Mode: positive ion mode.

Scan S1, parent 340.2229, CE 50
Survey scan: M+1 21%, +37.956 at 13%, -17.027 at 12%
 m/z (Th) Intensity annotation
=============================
  54.0337         4
  70.0652        14  C4H8N+
  82.0649        42  C5H8N+
 124.1119        10 C8H14N+
 139.0863         6 C7H11N2O+
 153.1385        24 C9H17N2+
 163.1228        10 C10H15N2+
 181.1332       100 C10H17N2O+
 199.0869         8
 227.1570         4
Call: Best ion formula, uncertain: C17H30N3O4+. Class: Carboxylic acids and derivatives. Estimated probability 0.73. Observed at 91 s.

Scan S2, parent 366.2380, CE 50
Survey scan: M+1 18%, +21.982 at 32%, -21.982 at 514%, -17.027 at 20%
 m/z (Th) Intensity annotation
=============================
  70.0650        50  C4H8N+
  84.0809         8 C5H10N+
  86.0965         7 C5H12N+
 130.0652         9  C9H8N+
 136.0755       100 C8H10NO+
 139.0867         7 C7H11N2O+
 150.0919         8 C9H12NO+
 153.1017        32 C8H13N2O+
 207.1490        62 C12H19N2O+
 221.1643        52 C13H21N2O+
 267.1694         7 C14H23N2O3+
 267.8115         7
 269.1374        18 C12H19N3O4+•
 366.2364        20 C19H32N3O4+ precursor
Call: Ion formula C19H32N3O4+; adduct and structure open. This ion alone may not settle the call. Estimated probability 0.91. Observed at 91 s.

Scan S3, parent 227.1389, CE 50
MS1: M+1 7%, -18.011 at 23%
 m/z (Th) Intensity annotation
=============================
  54.0339        14  C3H4N+
  68.0493        18  C4H6N+
  69.0700        16   C5H9+
  70.0649        39  C4H8N+
  82.0650       100  C5H8N+
  86.0963        74 C5H12N+
 105.0701        13   C8H9+
 114.0550        13 C5H8NO2+
 124.1118        18 C8H14N+
 125.0708        15 C6H9N2O+
 153.1385        58 C9H17N2+
 163.1231        13 C10H15N2+
 181.1334        93 C10H17N2O+
 227.1380        17 C11H19N2O3+ precursor
Call: Ion C11H19N2O3+, likely [M+H]+ of C11H18N2O3; structure open. Class: Carboxylic acids and derivatives. Estimated probability 0.96. Observed at 91 s.
Possible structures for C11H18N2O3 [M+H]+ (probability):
0.17 CC(C)C(NC(=O)C1=NCCCC1)C(=O)O (in silico)
0.83 something else

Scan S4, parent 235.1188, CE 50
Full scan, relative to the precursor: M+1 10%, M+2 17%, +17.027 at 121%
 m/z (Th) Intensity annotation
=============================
  70.0650        32  C4H8N+
  82.0526        14
  83.0604         7 C4H7N2+
 110.0713       100 C5H8N3+
 162.1026        10 C9H12N3+
 207.1241         9 C10H15N4O+
 235.1192        71 C11H15N4O2+ precursor
Call: Cyclo(his-pro), C11H14N4O2, [M+H]+, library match (level 2). SMILES O=C1NC(Cc2cnc[nH]2)C(=O)N2CCCC12 Stereochemistry is not determined. (Carboxylic acids and derivatives). Observed at 91 s.

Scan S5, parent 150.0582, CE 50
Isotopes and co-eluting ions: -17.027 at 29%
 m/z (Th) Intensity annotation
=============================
  56.0494       100  C3H6N+
  61.0106        74  C2H5S+
  74.0241         8 C2H4NO2+
  74.0600         8 C3H8NO+
  87.0264        12  C4H7S+
 102.0547        18 C4H8NO2+
 104.0526        33 C4H10NS+
 133.0321        23 C5H9O2S+
Call: Methionine, C5H11NO2S, [M+H]+, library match (level 2). SMILES CSCCC(N)C(=O)O. Compound class: Organic acids and derivatives / Carboxylic acids and derivatives. Observed at 92 s.

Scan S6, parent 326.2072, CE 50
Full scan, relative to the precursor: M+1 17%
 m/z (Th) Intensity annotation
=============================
  70.0650       100  C4H8N+
  71.0684         7
  86.0965         8 C5H12N+
  97.0286        12 C5H5O2+
  98.0318         4
 113.0706         5 C5H9N2O+
 139.1237        10 C8H15N2+
 153.1382         7 C9H17N2+
 166.0870        13 C9H12NO2+
 167.0642         5
 167.0897        11
 167.1177         8 C9H15N2O+
 181.1338        15 C10H17N2O+
 183.1498         6 C10H19N2O+
Call: Ion C16H28N3O4+, likely [M+H]+ of C16H27N3O4; structure open. Estimated probability 0.98. Observed at 92 s.

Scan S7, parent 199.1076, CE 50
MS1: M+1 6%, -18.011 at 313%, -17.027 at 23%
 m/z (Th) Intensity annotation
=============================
  55.0542        10   C4H7+
  56.0495         8  C3H6N+
  69.0698        12   C5H9+
  70.0650        51  C4H8N+
  72.0807        78 C4H10N+
  86.0964       100 C5H12N+
  97.0760         9 C5H9N2+
 121.0761        23 C7H9N2+
 125.0709        18 C6H9N2O+
 133.0762         9 C8H9N2+
 135.0916        21 C8H11N2+
 153.1026        18 C8H13N2O+
 163.0866        16 C9H11N2O+
 181.0975        11 C9H13N2O2+
Call: Ion C9H15N2O3+, likely [M+H]+ of C9H14N2O3; structure open. Estimated probability 0.87. Observed at 92 s.

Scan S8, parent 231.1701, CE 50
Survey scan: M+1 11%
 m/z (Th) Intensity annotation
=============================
  55.0542        17   C4H7+
  69.0699         7
  70.0651         5  C4H8N+
  72.0807        96 C4H10N+
  86.0963       100 C5H12N+
Call: C11H22N2O3, [M+H]+: ValylIsoleucine or an isomer (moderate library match). CCC(C)C(NC(=O)C(N)C(C)C)C(=O)O Could also be Leucylvaline (CC(C)CC(N)C(=O)NC(C(=O)O)C(C)C). Compound class: Carboxylic acids and derivatives. Observed at 93 s.

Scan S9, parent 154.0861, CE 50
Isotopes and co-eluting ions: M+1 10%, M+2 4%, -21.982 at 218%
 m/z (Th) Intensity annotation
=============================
  55.0543         4   C4H7+
  70.0650         4  C4H8N+
  79.0541         3   C6H7+
  80.0492         6  C5H6N+
  81.0699         6   C6H9+
  84.0806        21 C5H10N+
  91.0541         3   C7H7+
 108.0442         3 C6H6NO+
 108.0807        48 C7H10N+
 109.0892         2
 126.0547         3 C6H8NO2+
 126.0915        11 C7H12NO+
 136.0756        15 C8H10NO+
 154.0861       100 C8H12NO2+ precursor
Call: Ion formula C8H12NO2+; adduct and structure open. Estimated probability 1.00. Observed at 93 s.
Possible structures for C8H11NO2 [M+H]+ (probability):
0.12 3-pyrrolidin-1-yl-2H-furan-5-one, O=C1C=C(N2CCCC2)CO1
0.88 something else

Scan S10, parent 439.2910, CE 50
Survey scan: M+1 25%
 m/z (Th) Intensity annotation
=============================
  70.0650       100  C4H8N+
  86.0962        16 C5H12N+
  96.0810         4
  98.0602         9 C5H8NO+
  98.0965         5 C6H12N+
 183.1492         7 C10H19N2O+
 229.1546        16 C11H21N2O3+
 326.2072        12 C16H28N3O4+
Call: Ion C22H39N4O5+, likely [M+H]+ of C22H38N4O5; structure open. Class: Polypeptides. Estimated probability 0.99. Observed at 93 s.
Possible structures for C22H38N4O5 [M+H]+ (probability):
0.04 CC(C)CC(N)C(=O)N1CCCC1C(=O)N1CCCC1C(=O)NC(CC(C)C)C(=O)O
0.04 CCC(C)C(NC(=O)C1CCCN1C(=O)C1CCCN1C(=O)C(N)CC(C)C)C(=O)O (in silico)
0.03 CCC(C)C(N)C(=O)N1CCCC1C(=O)N1CCCC1C(=O)NC(C(=O)O)C(C)CC (in silico)
0.03 CCC(C)C(N)C(=O)N1CCCC1C(=O)N1CCCC1C(=O)NC(CC(C)C)C(=O)O (in silico)
0.86 something else

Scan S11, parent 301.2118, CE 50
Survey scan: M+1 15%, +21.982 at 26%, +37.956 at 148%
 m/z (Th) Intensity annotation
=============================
  56.0494        34  C3H6N+
  58.0652        77  C3H8N+
  69.0696        24   C5H9+
  70.0651        40  C4H8N+
  72.0807        25 C4H10N+
  77.9873        20
  86.0601        57 C4H8NO+
  86.0964        63 C5H12N+
 100.0761        41 C5H10NO+
 113.0706        20 C5H9N2O+
 132.1017        24 C6H14NO2+
 136.0750        25 C8H10NO+
 142.1227       100 C8H16NO+
 154.1586        29 C10H20N+
Call: Ion C15H29N2O4+, likely [M+H]+ of C15H28N2O4; structure open. Class: Carboxylic acids and derivatives. Estimated probability 0.92. Observed at 94 s.

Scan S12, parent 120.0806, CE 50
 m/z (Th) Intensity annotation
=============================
  56.0494        12  C3H6N+
  74.0599        13
  77.0385         4   C6H5+
  91.0539         6   C7H7+
  93.0697        11   C7H9+
 103.0541        52   C8H7+
 120.0806       100 C8H10N+ precursor
Call: Ion formula C8H10N+; adduct and structure open. May be an in-source fragment. Estimated probability 1.00. Observed at 94 s.

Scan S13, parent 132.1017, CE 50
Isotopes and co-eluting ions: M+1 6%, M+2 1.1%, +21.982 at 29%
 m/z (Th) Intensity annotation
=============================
  41.0385         4   C3H5+
  43.0542         4   C3H7+
  44.0494        14  C2H6N+
  56.0495         7
  57.0334        16
  58.0288         5
  58.0650         3
  68.0494         4
  69.0699         8   C5H9+
  84.0443         3
  86.0600         6
  86.0963       100 C5H12N+
 132.1018         3 C6H14NO2+ precursor
Call: [M+H]+ of C6H13NO2. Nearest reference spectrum Leucine, C(=O)(O)C(N)CC(C)C; the fit is partial, so an isomer is as likely. The isomer Norleucine (CCCCC(N)C(=O)O) fits about as well. Belongs to Organic acids and derivatives / Carboxylic acids and derivatives. Possibly an in-source product of S11. Observed at 94 s.

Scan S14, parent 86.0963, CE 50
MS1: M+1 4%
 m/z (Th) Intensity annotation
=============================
  41.0385        25   C3H5+
  42.0337         3  C2H4N+
  43.0541        20   C3H7+
  44.0494        69  C2H6N+
  57.0572         6
  69.0334         3
  69.0697        26   C5H9+
  86.0963       100 C5H12N+ precursor
Call: Ion formula C5H12N+; adduct and structure open. May be an in-source fragment. Estimated probability 1.00. Observed at 94 s.

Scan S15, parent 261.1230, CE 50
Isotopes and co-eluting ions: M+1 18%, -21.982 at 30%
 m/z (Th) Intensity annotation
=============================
  68.0493        21  C4H6N+
  70.0650        22  C4H8N+
  91.0542        27   C7H7+
  96.0446         9 C5H6NO+
 103.0540        23   C8H7+
 107.0494        10  C7H7O+
 114.0550        10 C5H8NO2+
 120.0809        17 C8H10N+
 136.0754        10 C8H10NO+
 160.1121        88 C11H14N+
 170.0963        29 C12H12N+
 187.1228       100 C12H15N2+
 197.1070        10 C13H13N2+
 215.1181        39 C13H15N2O+
Call: Ion formula C14H17N2O3+; adduct and structure open. Class: Carboxylic acids and derivatives. Estimated probability 1.00. Observed at 95 s.
Possible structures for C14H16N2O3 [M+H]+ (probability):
0.14 cyclo(-L-Phe-D-6-Hyp), O=C1C(Cc2ccccc2)N=C(O)C2(O)CCCN12
0.06 cyclo(Phe-4-Hyp), O=C1C(Cc2ccccc2)N=C(O)C2CC(O)CN12
0.06 3S-hydroxylcyclo(S-Pro-S-Phe), O=C1NC(Cc2ccccc2)C(=O)N2C(O)CCC12
0.74 something else

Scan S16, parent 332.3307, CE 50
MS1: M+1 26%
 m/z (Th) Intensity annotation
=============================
  58.0650        41  C3H8N+
  86.0963         3
  91.0541       100   C7H7+
 240.2686        24 C16H34N+
 332.3308        37 C23H42N+ precursor
Call: Benzyl-dimethyl-tetradecylammonium, CCCCCCCCCCCCCC[N+](C)(C)Cc1ccccc1 or a close isomer (C23H42N, [M]+). Class: Benzene and substituted derivatives. Estimated probability 0.96. Observed at 95 s.
Possible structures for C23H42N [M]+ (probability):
0.96 Benzyl-dimethyl-tetradecylammonium, CCCCCCCCCCCCCC[N+](C)(C)Cc1ccccc1
0.04 something else

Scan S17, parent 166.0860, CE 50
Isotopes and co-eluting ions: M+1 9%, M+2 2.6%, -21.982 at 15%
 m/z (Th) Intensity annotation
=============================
  93.0699         4   C7H9+
 103.0541        16   C8H7+
 107.0493         3  C7H7O+
 120.0806       100 C8H10N+
Call: [M+H]+ of Phenylalanine (C9H11NO2); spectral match. NC(Cc1ccccc1)C(=O)O. (Organic acids and derivatives / Carboxylic acids and derivatives). Observed at 95 s.

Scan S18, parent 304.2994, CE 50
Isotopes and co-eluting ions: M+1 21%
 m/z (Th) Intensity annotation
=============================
  58.0650        40  C3H8N+
  91.0541       100   C7H7+
 212.2373        22 C14H30N+
 304.2998        32 C21H38N+ precursor
Call: Ion formula C21H38N+; adduct and structure open. Class: Benzene and substituted derivatives. Estimated probability 1.00. Observed at 96 s.

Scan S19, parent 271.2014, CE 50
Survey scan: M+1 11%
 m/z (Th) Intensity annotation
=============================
  56.0495        40  C3H6N+
  70.0650        84  C4H8N+
  79.8799        11
  84.0808        42 C5H10N+
  86.0965        21 C5H12N+
 112.0757       100 C6H10NO+
 112.1121        83 C7H14N+
 128.1075        16 C7H14NO+
 158.1177        27 C8H16NO2+
 212.1473        13
Call: Ion C14H27N2O3+, likely [M+H]+ of C14H26N2O3; structure open. Class: Carboxylic acids and derivatives. Estimated probability 0.82. Observed at 96 s.

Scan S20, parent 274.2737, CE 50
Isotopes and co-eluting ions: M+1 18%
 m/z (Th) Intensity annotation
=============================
  55.0541        25   C4H7+
  56.0494         6  C3H6N+
  61.0107         7
  70.0650        25  C4H8N+
  72.0805         5 C4H10N+
  81.0698        14   C6H9+
  82.0650        20  C5H8N+
  91.0543         4
  98.0963       100 C6H12N+
 102.0548         7
 120.0808         4
 130.0683         9
 176.0745        11
 229.1333        10
Call: Ion formula C16H36NO2+; adduct and structure open. Estimated probability 1.00. Observed at 96 s.
Possible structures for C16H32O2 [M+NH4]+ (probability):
0.27 Palmitic acid, CCCCCCCCCCCCCCCC(=O)O
0.73 something else

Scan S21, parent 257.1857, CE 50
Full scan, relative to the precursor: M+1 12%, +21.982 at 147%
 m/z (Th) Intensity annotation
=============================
  55.0541        18   C4H7+
  56.0496        10  C3H6N+
  70.0650        28  C4H8N+
  72.0807         7 C4H10N+
  81.0698         7   C6H9+
  84.0805         5 C5H10N+
  86.0964        21 C5H12N+
  98.0600        42 C5H8NO+
  98.0964       100 C6H12N+
 105.0697         6   C8H9+
 112.1119        26 C7H14N+
 126.0555         7 C6H8NO2+
 144.1024         7 C7H14NO2+
 158.1180        14 C8H16NO2+
Call: Ion formula C13H25N2O3+; adduct and structure open. Class: Carboxylic acids and derivatives. Estimated probability 0.97. Observed at 96 s.

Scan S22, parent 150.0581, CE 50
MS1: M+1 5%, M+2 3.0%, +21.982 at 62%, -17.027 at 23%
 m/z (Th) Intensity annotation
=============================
  56.0494       100  C3H6N+
  61.0106        68  C2H5S+
  74.0600        11 C3H8NO+
  87.0264        11  C4H7S+
  88.9948         7
 102.0553        11 C4H8NO2+
 104.0524        33 C4H10NS+
 117.0257         6
 133.0317        17 C5H9O2S+
Call: [M+H]+ of Methionine (C5H11NO2S); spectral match. CSCCC(N)C(=O)O. Compound class: Carboxylic acids and derivatives. Observed at 96 s.

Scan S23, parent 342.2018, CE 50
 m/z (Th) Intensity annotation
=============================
  70.0650       100  C4H8N+
  86.0963        18 C5H12N+
 183.1491        18 C10H19N2O+
Call: Ion C16H28N3O5+, likely [M+H]+ of C16H27N3O5; structure open. Estimated probability 0.98. Observed at 96 s.

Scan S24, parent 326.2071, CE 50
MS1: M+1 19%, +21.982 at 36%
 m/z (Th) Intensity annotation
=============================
  70.0650       100  C4H8N+
  72.0808         6 C4H10N+
  84.0806         3
  86.0963         8 C5H12N+
 116.0705         4
 183.1489        14 C10H19N2O+
 229.1549         7 C11H21N2O3+
Call: Ion C16H28N3O4+, likely [M+H]+ of C16H27N3O4; structure open. Estimated probability 0.99. Observed at 96 s.
Possible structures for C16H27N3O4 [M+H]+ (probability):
0.16 Pro-Ile-Pro, CCC(C)C(NC(=O)C1CCCN1)C(=O)N1CCCC1C(=O)O
0.08 Ile-Pro-Pro, CCC(C)C(N)C(=O)N1CCCC1C(=O)N1CCCC1C(=O)O
0.07 Pro-Leu-Pro, CC(C)CC(NC(=O)C1CCCN1)C(=O)N1CCCC1C(=O)O
0.69 something else

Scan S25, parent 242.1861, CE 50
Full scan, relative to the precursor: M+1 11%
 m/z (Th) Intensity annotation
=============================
  69.0700        13   C5H9+
  70.0651        39  C4H8N+
  71.0683        20
  84.0806        74 C5H10N+
  85.0395        47 C3H5N2O+
  86.0963        70 C5H12N+
 112.0759        27 C6H10NO+
 113.0350        21 C4H5N2O2+
 113.1069        33 C6H13N2+
 141.1023        54 C7H13N2O+
 152.1436        25 C10H18N+
 197.1648        27 C11H21N2O+
 225.1598       100 C12H21N2O2+
 242.1858        19 C12H24N3O2+ precursor
Call: Ion C12H24N3O2+, likely [M+H]+ of C12H23N3O2; structure open. Estimated probability 0.73. Observed at 97 s.
Possible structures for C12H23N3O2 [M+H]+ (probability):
0.34 3-(4-aminobutyl)-6-(2-methylpropyl)piperazine-2,5-dione, CC(C)CC1NC(=O)C(CCCCN)NC1=O
0.12 3-(4-aminobutyl)-6-[(2S)-butan-2-yl]piperazine-2,5-dione, CCC(C)C1NC(=O)C(CCCCN)NC1=O (in silico)
0.54 something else

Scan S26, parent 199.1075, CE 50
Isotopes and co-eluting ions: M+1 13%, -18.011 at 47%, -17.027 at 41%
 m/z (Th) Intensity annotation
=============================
  55.0542        13   C4H7+
  69.0699        10   C5H9+
  70.0650        75  C4H8N+
  72.0807        71 C4H10N+
  82.0652         8  C5H8N+
  86.0963       100 C5H12N+
  97.0765         9 C5H9N2+
 121.0760        13 C7H9N2+
 125.0707        23 C6H9N2O+
 135.0916        16 C8H11N2+
 153.1021        27 C8H13N2O+
 153.1387        19
 163.0868        10 C9H11N2O+
 181.0971        13 C9H13N2O2+
Call: Ion C9H15N2O3+, likely [M+H]+ of C9H14N2O3; structure open. Estimated probability 0.87. Observed at 97 s.

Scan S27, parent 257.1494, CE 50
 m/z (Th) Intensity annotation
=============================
  55.0543        15   C4H7+
  69.0700         6   C5H9+
  70.0650        55  C4H8N+
  72.0808         8 C4H10N+
  81.0699         9   C6H9+
  86.0965        18 C5H12N+
  87.9856         6
  98.0600        91 C5H8NO+
  98.0964       100 C6H12N+
 112.1122        22 C7H14N+
 126.0550        14 C6H8NO2+
 136.0759        10 C8H10NO+
 144.1019        11 C7H14NO2+
 158.1170        11 C8H16NO2+
Call: Ion formula C12H21N2O4+; adduct and structure open. Estimated probability 0.97. Observed at 97 s.

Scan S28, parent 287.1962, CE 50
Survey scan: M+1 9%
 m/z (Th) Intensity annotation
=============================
  58.0653         9  C3H8N+
  69.0698        26   C5H9+
  70.0651        18  C4H8N+
  72.0444        10 C3H6NO+
  74.0601        17 C3H8NO+
  86.0601        13 C4H8NO+
  86.0963        30 C5H12N+
  98.0961        11 C6H12N+
 100.0757         9 C5H10NO+
 110.0966        15 C7H12N+
 112.1121        12 C7H14N+
 128.1070        87 C7H14NO+
 142.1224       100 C8H16NO+
 154.1590        16 C10H20N+
Call: Ion formula C14H27N2O4+; adduct and structure open. Class: Carboxylic acids and derivatives. Estimated probability 0.95. Observed at 97 s.

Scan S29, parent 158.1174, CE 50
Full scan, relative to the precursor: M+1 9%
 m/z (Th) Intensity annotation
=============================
  41.0386         8   C3H5+
  44.0493        32  C2H6N+
  55.0542         8   C4H7+
  56.0493       100  C3H6N+
  69.0698        23   C5H9+
  70.0652        20  C4H8N+
  86.0963        38 C5H12N+
 102.0551        22 C4H8NO2+
 112.0764        11 C6H10NO+
 112.1121        71 C7H14N+
 113.0293         7
 158.1175        19 C8H16NO2+ precursor
Call: Ion formula C8H16NO2+; adduct and structure open. Class: Carboxylic acids and derivatives. Estimated probability 1.00. Observed at 97 s.

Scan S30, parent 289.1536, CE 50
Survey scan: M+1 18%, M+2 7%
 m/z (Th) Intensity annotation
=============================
  56.0495         9  C3H6N+
  69.0699         8   C5H9+
  70.0650       100  C4H8N+
  72.0805         5 C4H10N+
  86.0964         6 C5H12N+
  87.0338         5
  96.0807         5 C6H10N+
 103.0545         5   C8H7+
 105.0698         8   C8H9+
 112.1122        16 C7H14N+
 120.0806        10 C8H10N+
 130.0662         7
 146.0962        47 C10H12N+
 192.1019        45 C11H14NO2+
Call: Ion C16H21N2O3+, likely [M+H]+ of C16H20N2O3; structure open. Class: Carboxylic acids and derivatives. Estimated probability 0.92. Observed at 97 s.

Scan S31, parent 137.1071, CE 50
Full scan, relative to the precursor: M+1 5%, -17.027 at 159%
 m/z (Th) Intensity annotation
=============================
  42.0337         2  C2H4N+
  81.0447         3 C4H5N2+
 109.0757        11 C6H9N2+
 122.0839         7 C7H10N2+•
 137.1072       100 C8H13N2+ precursor
Call: Ion C8H13N2+, likely [M+H]+ of C8H12N2; structure open. Estimated probability 0.96. Observed at 98 s.
Possible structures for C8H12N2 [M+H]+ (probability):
0.11 2-ethyl-3,5-dimethylpyrazine, CCc1ncc(C)nc1C
0.10 3-Ethyl-2,5-dimethylpyrazine, CCc1nc(C)cnc1C
0.05 2,3-Diethylpyrazine, CCc1nccnc1CC
0.74 something else

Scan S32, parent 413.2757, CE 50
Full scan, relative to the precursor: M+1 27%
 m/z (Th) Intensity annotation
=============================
  66.8974         3
  70.0650       100  C4H8N+
  72.0808        39 C4H10N+
  82.0124         3
 116.0710         5 C5H10NO2+
 154.0873         4
 169.1334        33 C9H17N2O+
 171.1495         7 C9H19N2O+
 172.1923         4
 197.1287        12 C10H17N2O2+
 308.2199         4
 335.8309         3
Call: Ion C20H37N4O5+, likely [M+H]+ of C20H36N4O5; structure open. Class: Polypeptides. Estimated probability 0.99. Observed at 98 s.
Possible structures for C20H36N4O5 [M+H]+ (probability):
0.20 CC(C)C(NC(=O)C(NC(=O)C(NC(=O)C1CCCN1)C(C)C)C(C)C)C(=O)O (in silico)
0.80 something else

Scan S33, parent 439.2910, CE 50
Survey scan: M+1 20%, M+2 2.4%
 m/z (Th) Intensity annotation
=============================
  70.0650       100  C4H8N+
  86.0963        17 C5H12N+
  98.0599         9 C5H8NO+
 126.0550         3
 183.1492         7 C10H19N2O+
 229.1545        18 C11H21N2O3+
 326.2065        13 C16H28N3O4+
Call: Ion C22H39N4O5+, likely [M+H]+ of C22H38N4O5; structure open. Class: Polypeptides. Estimated probability 0.99. Observed at 98 s.
Possible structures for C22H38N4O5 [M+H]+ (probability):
0.04 CC(C)CC(N)C(=O)N1CCCC1C(=O)N1CCCC1C(=O)NC(CC(C)C)C(=O)O
0.04 CCC(C)C(NC(=O)C1CCCN1C(=O)C1CCCN1C(=O)C(N)CC(C)C)C(=O)O (in silico)
0.03 CCC(C)C(N)C(=O)N1CCCC1C(=O)N1CCCC1C(=O)NC(C(=O)O)C(C)CC (in silico)
0.03 CCC(C)C(N)C(=O)N1CCCC1C(=O)N1CCCC1C(=O)NC(CC(C)C)C(=O)O (in silico)
0.86 something else

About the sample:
Organism or sample type: Escherichia coli
Mass spectrometer: Thermo Orbitrap Exploris 240
Sample: time: 4 h; material: culture supernatant; dose: 4x MIC; strain: clinical isolate
Project: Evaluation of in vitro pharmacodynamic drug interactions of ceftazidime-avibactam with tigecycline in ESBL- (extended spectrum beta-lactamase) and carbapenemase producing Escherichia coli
